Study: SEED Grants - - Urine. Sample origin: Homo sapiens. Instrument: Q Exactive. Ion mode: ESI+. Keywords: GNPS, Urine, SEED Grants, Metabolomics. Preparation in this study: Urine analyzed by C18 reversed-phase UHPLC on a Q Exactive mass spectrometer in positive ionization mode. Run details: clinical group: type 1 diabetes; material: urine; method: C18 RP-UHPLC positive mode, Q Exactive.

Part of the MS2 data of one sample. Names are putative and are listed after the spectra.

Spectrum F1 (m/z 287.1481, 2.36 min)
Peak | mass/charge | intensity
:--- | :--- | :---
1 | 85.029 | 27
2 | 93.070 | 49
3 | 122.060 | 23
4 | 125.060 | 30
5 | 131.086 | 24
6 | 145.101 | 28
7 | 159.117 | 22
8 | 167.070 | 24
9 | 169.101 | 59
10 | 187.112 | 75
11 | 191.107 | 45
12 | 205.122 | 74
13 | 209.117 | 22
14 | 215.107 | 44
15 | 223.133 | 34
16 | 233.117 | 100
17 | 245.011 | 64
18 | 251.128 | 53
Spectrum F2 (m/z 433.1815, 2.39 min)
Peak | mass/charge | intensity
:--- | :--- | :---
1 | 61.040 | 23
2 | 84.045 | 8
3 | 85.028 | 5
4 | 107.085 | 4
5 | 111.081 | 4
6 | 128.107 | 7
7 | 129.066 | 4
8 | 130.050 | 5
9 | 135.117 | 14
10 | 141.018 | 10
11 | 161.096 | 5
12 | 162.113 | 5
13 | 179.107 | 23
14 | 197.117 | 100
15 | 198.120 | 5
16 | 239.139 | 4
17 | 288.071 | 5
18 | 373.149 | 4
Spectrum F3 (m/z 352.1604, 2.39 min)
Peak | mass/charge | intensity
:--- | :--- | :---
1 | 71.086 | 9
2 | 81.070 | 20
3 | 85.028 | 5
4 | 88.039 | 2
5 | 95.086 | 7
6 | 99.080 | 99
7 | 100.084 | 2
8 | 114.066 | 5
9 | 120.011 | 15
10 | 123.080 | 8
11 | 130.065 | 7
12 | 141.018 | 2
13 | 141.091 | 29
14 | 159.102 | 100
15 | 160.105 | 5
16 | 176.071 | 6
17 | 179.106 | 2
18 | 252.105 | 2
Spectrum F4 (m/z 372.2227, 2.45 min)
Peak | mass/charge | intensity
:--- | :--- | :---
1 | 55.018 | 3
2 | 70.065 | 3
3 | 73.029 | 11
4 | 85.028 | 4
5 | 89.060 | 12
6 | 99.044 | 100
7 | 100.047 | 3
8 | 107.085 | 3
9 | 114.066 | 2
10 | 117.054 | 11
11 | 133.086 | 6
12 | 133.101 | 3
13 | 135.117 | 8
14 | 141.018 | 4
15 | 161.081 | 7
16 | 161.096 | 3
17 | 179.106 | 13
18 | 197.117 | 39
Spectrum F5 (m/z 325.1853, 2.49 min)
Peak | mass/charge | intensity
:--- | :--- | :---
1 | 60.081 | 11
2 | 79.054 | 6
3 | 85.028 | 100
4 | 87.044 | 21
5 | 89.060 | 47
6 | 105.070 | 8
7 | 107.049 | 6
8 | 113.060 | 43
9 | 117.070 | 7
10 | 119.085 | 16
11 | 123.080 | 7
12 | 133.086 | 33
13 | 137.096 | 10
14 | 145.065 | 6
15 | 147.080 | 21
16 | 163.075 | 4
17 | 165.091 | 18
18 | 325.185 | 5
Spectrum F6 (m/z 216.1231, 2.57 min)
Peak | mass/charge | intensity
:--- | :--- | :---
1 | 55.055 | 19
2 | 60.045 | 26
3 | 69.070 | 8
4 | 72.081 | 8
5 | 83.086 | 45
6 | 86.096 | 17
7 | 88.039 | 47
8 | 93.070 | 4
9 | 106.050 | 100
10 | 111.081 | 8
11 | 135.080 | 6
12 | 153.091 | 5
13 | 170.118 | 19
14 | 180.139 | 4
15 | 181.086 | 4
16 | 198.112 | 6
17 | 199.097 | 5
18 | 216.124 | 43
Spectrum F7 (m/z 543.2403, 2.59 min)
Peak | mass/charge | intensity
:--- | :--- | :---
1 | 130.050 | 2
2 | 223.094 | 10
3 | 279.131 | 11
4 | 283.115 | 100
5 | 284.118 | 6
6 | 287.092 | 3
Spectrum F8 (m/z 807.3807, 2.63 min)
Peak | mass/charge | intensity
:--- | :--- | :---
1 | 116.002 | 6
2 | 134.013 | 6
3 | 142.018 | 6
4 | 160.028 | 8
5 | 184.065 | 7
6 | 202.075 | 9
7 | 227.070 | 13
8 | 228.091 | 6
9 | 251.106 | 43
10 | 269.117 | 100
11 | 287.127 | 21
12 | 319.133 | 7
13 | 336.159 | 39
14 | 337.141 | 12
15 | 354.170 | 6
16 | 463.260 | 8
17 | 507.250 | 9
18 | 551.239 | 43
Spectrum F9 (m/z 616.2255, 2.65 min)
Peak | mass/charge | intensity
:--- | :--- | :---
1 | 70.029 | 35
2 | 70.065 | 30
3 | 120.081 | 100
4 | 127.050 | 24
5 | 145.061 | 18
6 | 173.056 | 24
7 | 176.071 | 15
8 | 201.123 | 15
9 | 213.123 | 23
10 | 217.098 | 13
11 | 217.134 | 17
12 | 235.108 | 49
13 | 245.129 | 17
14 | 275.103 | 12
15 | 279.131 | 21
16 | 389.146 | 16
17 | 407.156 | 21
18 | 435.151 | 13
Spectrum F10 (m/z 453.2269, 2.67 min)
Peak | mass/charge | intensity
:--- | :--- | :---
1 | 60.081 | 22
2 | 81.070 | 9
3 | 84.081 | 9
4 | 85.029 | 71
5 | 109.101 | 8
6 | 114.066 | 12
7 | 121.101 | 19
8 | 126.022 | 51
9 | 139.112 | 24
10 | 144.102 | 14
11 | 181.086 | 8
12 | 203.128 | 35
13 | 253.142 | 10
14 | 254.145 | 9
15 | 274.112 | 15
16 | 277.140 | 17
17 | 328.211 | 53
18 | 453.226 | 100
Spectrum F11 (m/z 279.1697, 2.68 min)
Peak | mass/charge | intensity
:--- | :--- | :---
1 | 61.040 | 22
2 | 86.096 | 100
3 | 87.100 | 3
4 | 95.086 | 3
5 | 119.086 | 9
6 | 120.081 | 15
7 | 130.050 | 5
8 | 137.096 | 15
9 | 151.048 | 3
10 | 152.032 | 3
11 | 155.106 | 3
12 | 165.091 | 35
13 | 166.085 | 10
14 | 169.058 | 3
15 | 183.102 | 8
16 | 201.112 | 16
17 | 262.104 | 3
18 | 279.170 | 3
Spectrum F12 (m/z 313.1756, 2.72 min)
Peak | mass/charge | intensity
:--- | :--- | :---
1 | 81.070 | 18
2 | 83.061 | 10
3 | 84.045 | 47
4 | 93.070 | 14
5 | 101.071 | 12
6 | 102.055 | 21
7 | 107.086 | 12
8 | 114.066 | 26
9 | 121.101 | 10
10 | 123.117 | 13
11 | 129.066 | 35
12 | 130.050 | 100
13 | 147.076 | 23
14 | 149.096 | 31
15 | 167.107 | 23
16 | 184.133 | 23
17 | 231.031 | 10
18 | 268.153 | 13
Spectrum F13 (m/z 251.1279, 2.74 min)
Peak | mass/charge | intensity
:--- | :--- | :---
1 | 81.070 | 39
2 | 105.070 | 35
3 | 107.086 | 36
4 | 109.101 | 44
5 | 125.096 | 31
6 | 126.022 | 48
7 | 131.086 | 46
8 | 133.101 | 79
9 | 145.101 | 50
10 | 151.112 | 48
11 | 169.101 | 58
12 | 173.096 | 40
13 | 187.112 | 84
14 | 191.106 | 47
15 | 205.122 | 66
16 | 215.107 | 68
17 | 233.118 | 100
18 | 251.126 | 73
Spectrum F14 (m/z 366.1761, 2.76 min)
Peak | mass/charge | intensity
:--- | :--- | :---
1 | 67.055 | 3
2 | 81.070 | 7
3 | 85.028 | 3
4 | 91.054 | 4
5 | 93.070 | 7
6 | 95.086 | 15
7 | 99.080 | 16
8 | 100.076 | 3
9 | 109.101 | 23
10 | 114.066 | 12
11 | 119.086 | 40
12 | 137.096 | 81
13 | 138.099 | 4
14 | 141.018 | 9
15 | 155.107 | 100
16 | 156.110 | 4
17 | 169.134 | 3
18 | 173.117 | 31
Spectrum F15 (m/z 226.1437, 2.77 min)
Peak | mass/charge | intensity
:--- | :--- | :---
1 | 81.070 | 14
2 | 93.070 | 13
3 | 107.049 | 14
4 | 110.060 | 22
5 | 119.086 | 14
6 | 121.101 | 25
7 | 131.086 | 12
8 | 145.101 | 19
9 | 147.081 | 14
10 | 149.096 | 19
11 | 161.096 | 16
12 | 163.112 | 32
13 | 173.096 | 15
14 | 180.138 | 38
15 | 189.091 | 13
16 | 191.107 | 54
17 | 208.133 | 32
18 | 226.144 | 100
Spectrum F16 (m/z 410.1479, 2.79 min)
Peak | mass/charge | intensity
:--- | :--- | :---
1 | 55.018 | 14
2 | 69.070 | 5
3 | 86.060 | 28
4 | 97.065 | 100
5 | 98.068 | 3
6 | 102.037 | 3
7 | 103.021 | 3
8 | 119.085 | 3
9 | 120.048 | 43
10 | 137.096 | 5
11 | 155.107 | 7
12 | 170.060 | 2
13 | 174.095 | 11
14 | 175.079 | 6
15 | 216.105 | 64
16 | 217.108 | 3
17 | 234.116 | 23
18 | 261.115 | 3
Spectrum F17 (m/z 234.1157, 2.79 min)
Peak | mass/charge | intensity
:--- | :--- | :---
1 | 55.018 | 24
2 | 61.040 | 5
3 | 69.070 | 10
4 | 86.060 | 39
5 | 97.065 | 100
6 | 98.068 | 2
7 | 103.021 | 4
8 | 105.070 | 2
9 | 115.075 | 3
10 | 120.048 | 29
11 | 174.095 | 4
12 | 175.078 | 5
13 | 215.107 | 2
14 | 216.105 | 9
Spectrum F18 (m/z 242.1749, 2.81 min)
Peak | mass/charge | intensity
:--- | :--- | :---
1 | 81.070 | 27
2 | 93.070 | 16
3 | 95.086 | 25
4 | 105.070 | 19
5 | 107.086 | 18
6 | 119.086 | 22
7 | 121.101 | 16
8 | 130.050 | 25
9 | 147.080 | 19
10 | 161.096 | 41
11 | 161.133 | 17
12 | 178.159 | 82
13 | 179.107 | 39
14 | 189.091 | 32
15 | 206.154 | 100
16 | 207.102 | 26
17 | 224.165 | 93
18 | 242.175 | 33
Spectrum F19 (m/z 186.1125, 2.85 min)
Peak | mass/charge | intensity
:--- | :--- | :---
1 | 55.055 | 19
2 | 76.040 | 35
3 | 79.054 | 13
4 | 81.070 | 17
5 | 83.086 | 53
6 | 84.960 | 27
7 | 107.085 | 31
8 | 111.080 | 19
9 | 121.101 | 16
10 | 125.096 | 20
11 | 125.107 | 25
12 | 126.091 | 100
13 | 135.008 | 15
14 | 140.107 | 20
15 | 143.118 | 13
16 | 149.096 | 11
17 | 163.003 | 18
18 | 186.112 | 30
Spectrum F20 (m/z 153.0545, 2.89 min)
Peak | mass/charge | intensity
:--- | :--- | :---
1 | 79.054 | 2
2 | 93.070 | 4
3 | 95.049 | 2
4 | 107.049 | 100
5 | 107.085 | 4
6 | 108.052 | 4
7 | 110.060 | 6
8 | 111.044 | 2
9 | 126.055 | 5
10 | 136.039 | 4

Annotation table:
F1 (287.1481): Formula only (level 4): C14H22O6, [M+H]+.
Peak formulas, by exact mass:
85.029 C4H5O2+
93.070 C7H9+
125.060 C7H9O2+
131.086 C10H11+
145.101 C11H13+
159.117 C12H15+
167.070 C9H11O3+
169.101 C13H13+
187.112 C13H15O+
191.107 C12H15O2+ loss of C2H8O4
205.122 C13H17O2+ loss of CH6O4
209.117 C12H17O3+ loss of C2H6O3
215.107 C14H15O2+ loss of H8O4
223.133 C13H19O3+ loss of CH2O2 + H2O
233.117 C14H17O3+ loss of 3 H2O
251.128 C14H19O4+ loss of 2 H2O
F2 (433.1815): Ion formula probably C18H29N2O10+. This ion alone may not settle the call.
Peak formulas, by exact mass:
84.045 C4H6NO+
85.028 C4H5O2+
107.085 C8H11+
128.107 C7H14NO+
129.066 C5H9N2O2+
130.050 C5H8NO3+
135.117 C10H15+
141.018 C6H5O4+
161.096 C11H13O+
162.113 C7H16NO3+
179.107 C11H15O2+
197.117 C11H17O3+
239.139 C12H19N2O3+
288.071 C11H14NO8+
F3 (352.1604): C14H26NO9+; most likely C14H22O9 as [M+NH4]+. No structure assigned.
Peak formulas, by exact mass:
71.086 C5H11+
81.070 C6H9+
85.028 C4H5O2+
95.086 C7H11+
99.080 C6H11O+
123.080 C8H11O+
141.091 C8H13O2+
159.102 C8H15O3+
176.071 C10H10NO2+
F4 (372.2227): C15H34NO9+; most likely C15H30O9 as [M+NH4]+. No structure assigned. Class: Carboxylic acids and derivatives.
Peak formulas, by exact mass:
73.029 C3H5O2+
89.060 C4H9O2+
99.044 C5H7O2+
117.054 C5H9O3+
133.086 C6H13O3+
135.117 C10H15+
141.018 C6H5O4+
161.081 C7H13O4+
179.106 C11H15O2+
197.117 C11H17O3+
Possible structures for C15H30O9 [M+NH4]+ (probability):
O=C(O)CCOCCOCCOCCOCCOCCOCCO (30%)
O=C(CCOCCOCCOCCO)OCCOCCOCCO (in silico) (8%)
something else (62%)
F5 (325.1853): C14H29O8+; most likely C14H28O8 as [M+H]+. No structure assigned.
Peak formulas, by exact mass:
79.054 C6H7+
85.028 C4H5O2+
87.044 C4H7O2+
89.060 C4H9O2+
105.070 C8H9+
107.049 C7H7O+
113.060 C6H9O2+
117.070 C9H9+
119.085 C9H11+
123.080 C8H11O+
133.086 C6H13O3+
137.096 C9H13O+
145.065 C10H9O+
147.080 C10H11O+
163.075 C10H11O2+
165.091 C10H13O2+
325.185 C14H29O8+ precursor
Possible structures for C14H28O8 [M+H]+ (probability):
formylmethyl hexaethylene glycol, O=CCOCCOCCOCCOCCOCCOCCO (27%)
something else (73%)
F6 (216.1231): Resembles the [M+H]+ spectrum of Ser-C7:0 (CCCCCCC(=O)NC(CO)C(=O)O, m/z 218.1387); the precursor differs by -H2. That gives C10H17NO4 ([M+H]+). Treat the relationship as a lead only.
Peak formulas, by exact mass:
55.055 C4H7+
60.045 C2H6NO+
83.086 C6H11+
88.039 C3H6NO2+
93.070 C7H9+
106.050 C3H8NO3+
111.081 C7H11O+
198.112 C10H16NO3+ loss of H2O
216.124 C10H18NO4+ precursor
F7 (543.2403): The ion is C24H40NaO12+.
Peak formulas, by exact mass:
223.094 C10H16NaO4+
283.115 C12H20NaO6+
F8 (807.3807): No annotation.
F9 (616.2255): C28H34N5O11+; most likely C28H33N5O11 as [M+H]+. No structure assigned. Class: Polypeptides. Estimated probability 0.98.
Peak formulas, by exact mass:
70.029 C3H4NO+
70.065 C4H8N+
120.081 C8H10N+
127.050 C5H7N2O2+
145.061 C5H9N2O3+
173.056 C6H9N2O4+
176.071 C10H10NO2+
201.123 C9H17N2O3+
213.123 C10H17N2O3+
217.098 C12H13N2O2+
217.134 C13H17N2O+
235.108 C12H15N2O3+
245.129 C14H17N2O2+
275.103 C14H15N2O4+
435.151 C19H23N4O8+
Possible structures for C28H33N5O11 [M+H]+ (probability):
NC(CC(=O)O)C(=O)NCC(=O)NC(CC(=O)O)C(=O)NC(Cc1ccccc1)C(=O)NC(Cc1ccc(O)cc1)C(=O)O (in silico) (21%)
something else (79%)
F10 (453.2269): C19H37N2O8S+; most likely C19H36N2O8S as [M+H]+. No structure assigned. Class: Fatty Acyls. Estimated probability 0.96.
Peak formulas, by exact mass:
60.081 C3H10N+
81.070 C6H9+
84.081 C5H10N+
85.029 C4H5O2+
109.101 C8H13+
121.101 C9H13+
126.022 C2H8NO3S+
139.112 C9H15O+
144.102 C7H14NO2+
181.086 C10H13O3+
203.128 C10H19O4+
253.142 C14H21O4+
254.145 C13H22N2OS+•
277.140 C11H21N2O6+
328.211 C17H30NO5+
453.226 C19H37N2O8S+ precursor
Possible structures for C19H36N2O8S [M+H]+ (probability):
C[N+](C)(C)CC(CC(=O)[O-])OC(=O)CCCCCCCCC(=O)NCCS(=O)(=O)O (in silico) (11%)
CCCCCCCC(C(=O)NCCS(=O)(=O)O)C(=O)OC(CC(=O)[O-])C[N+](C)(C)C (in silico) (4%)
something else (85%)
F11 (279.1697): C15H23N2O3+; most likely C15H22N2O3 as [M+H]+. No structure assigned. Class: Carboxylic acids and derivatives.
Peak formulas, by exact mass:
86.096 C5H12N+
119.086 C9H11+
120.081 C8H10N+
130.050 C5H8NO3+
137.096 C9H13O+
165.091 C10H13O2+
166.085 C9H12NO2+
183.102 C10H15O3+ loss of C5H8N2
279.170 C15H23N2O3+ precursor
Possible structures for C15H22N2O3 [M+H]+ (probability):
H-Leu-Phe-OH, CC(C)CC(N)C(=O)NC(Cc1ccccc1)C(=O)O (20%)
H-Ile-Phe, CCC(C)C(N)C(=O)NC(Cc1ccccc1)C(=O)O (5%)
something else (75%)
F12 (313.1756): Level 3: related to FA 10:1 amide of glutamine, with +O -H2 (+13.9793 Da). So [M+H]+ of C15H24N2O5. Suggests CH2 oxidized to a carbonyl. The link is tentative.
Peak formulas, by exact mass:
81.070 C6H9+
83.061 C4H7N2+
84.045 C4H6NO+
93.070 C7H9+
101.071 C4H9N2O+
102.055 C4H8NO2+
107.086 C8H11+
121.101 C9H13+
129.066 C5H9N2O2+
130.050 C5H8NO3+
147.076 C5H11N2O3+
149.096 C10H13O+
167.107 C10H15O2+
184.133 C10H18NO2+
F13 (251.1279): The ion is C14H19O4+. Estimated probability 1.00.
Peak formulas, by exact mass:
81.070 C6H9+
105.070 C8H9+
107.086 C8H11+
109.101 C8H13+
125.096 C8H13O+
131.086 C10H11+
133.101 C10H13+
145.101 C11H13+
151.112 C10H15O+
169.101 C13H13+ loss of CH6O4
173.096 C12H13O+ loss of C2H6O3
187.112 C13H15O+ loss of CH2O2 + H2O
191.106 C12H15O2+ loss of C2H4O2
205.122 C13H17O2+ loss of CH2O2
215.107 C14H15O2+ loss of 2 H2O
233.118 C14H17O3+ loss of H2O
251.126 C14H19O4+ precursor
F14 (366.1761): C15H28NO9+; most likely C15H24O9 as [M+NH4]+. No structure assigned. Estimated probability 0.97.
Peak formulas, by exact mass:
81.070 C6H9+
91.054 C7H7+
93.070 C7H9+
95.086 C7H11+
99.080 C6H11O+
109.101 C8H13+
119.086 C9H11+
137.096 C9H13O+
141.018 C6H5O4+
155.107 C9H15O2+
173.117 C9H17O3+
F15 (226.1437): The ion is C12H20NO3+. Estimated probability 0.99.
Peak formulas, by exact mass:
81.070 C6H9+
93.070 C7H9+
107.049 C7H7O+
110.060 C6H8NO+
119.086 C9H11+
121.101 C9H13+
131.086 C10H11+ loss of C2H9NO3
145.101 C11H13+ loss of CH7NO3
147.081 C10H11O+ loss of C2H9NO2
149.096 C10H13O+ loss of C2H7NO2
161.096 C11H13O+ loss of CH7NO2
163.112 C11H15O+ loss of CH5NO2
173.096 C12H13O+ loss of 2 H2O + NH3
180.138 C11H18NO+ loss of CH2O2
191.107 C12H15O2+ loss of H2O + NH3
208.133 C12H18NO2+ loss of H2O
226.144 C12H20NO3+ precursor
F16 (410.1479): C16H28NO9S+; most likely C16H27NO9S as [M+H]+. No structure assigned. Class: Fatty Acyls.
Peak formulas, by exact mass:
55.018 C3H3O+
69.070 C5H9+
86.060 C4H8NO+
97.065 C6H9O+
120.048 C4H10NOS+
137.096 C9H13O+
155.107 C9H15O2+
174.095 C8H16NOS+
175.079 C8H15O2S+
216.105 C10H18NO2S+
234.116 C10H20NO3S+
F17 (234.1157): The ion is C10H20NO3S+. Class: Fatty Acyls.
Peak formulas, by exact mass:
55.018 C3H3O+
69.070 C5H9+
86.060 C4H8NO+
97.065 C6H9O+
120.048 C4H10NOS+
175.078 C8H15O2S+ loss of C2H5NO
216.105 C10H18NO2S+ loss of H2O
F18 (242.1749): The ion is C13H24NO3+.
Peak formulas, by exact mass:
81.070 C6H9+
93.070 C7H9+
95.086 C7H11+
105.070 C8H9+
107.086 C8H11+
119.086 C9H11+
121.101 C9H13+
130.050 C5H8NO3+
147.080 C10H11O+ loss of C3H13NO2
161.096 C11H13O+ loss of C2H11NO2
161.133 C12H17+ loss of CH7NO3
178.159 C12H20N+ loss of CH2O2 + H2O
179.107 C11H15O2+ loss of C2H9NO
206.154 C13H20NO+ loss of 2 H2O
224.165 C13H22NO2+ loss of H2O
242.175 C13H24NO3+ precursor
F19 (186.1125): The ion is C9H16NO3+.
Peak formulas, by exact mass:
55.055 C4H7+
76.040 C2H6NO2+
79.054 C6H7+
81.070 C6H9+
83.086 C6H11+
107.085 C8H11+ loss of CH5NO3
111.080 C7H11O+ loss of C2H5NO2
125.096 C8H13O+ loss of CH3NO2
126.091 C7H12NO+ loss of C2H4O2
140.107 C8H14NO+ loss of CH2O2
186.112 C9H16NO3+ precursor
F20 (153.0545): C8H9O3+; most likely C8H8O3 as [M+H]+. No structure assigned. Estimated probability 0.99.
Peak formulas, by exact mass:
107.049 C7H7O+ loss of CH2O2
Possible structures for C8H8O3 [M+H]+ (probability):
4-hydroxyphenylacetic acid, O=C(O)Cc1ccc(O)cc1 (10%)
3-Hydroxyphenylacetic acid, O=C(O)Cc1cccc(O)c1 (7%)
Phenoxyacetic acid, O=C(O)COc1ccccc1 (7%)
something else (76%)
